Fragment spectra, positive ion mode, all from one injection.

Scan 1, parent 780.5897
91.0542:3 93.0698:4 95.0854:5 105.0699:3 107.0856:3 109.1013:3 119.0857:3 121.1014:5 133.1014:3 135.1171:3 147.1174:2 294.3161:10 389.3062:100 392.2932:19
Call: The ion is C45H83NO7P+. Class: Glycerophospholipids. Confidence 1.00. RT = 22.7 min.
Assigned peaks: 93.0698 = C7H9+; 95.0854 = C7H11+; 121.1014 = C9H13+; 294.3161 = C20H40N+; 389.3062 = C25H41O3+; 392.2932 = C20H43NO4P+

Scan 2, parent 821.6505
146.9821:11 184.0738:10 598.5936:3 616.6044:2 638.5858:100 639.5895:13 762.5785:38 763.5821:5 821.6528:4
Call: Likely formula C46H91N2O6P ([M+Na]+, ion C46H91N2NaO6P+). Class: Sphingolipids. Confidence 0.99. RT = 22.8 min.
Assigned peaks: 146.9821 = C2H5NaO4P+; 762.5785 = C43H82NNaO6P+ (loss of C3H9N); 821.6528 = precursor

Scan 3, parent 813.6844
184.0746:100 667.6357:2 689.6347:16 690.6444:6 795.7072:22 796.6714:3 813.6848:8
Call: sphingomyelin; SM 42:2;O2; C47H93N2O6P; [M+H]+. RT = 22.9 min

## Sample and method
Organism: Homo sapiens
MS platform: LTQ Velos ETD
Study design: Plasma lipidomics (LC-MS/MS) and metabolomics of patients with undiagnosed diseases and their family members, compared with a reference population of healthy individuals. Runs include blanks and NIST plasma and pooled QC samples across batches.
Material: blood plasma
Method: LC-MS/MS lipidomics, positive mode
Data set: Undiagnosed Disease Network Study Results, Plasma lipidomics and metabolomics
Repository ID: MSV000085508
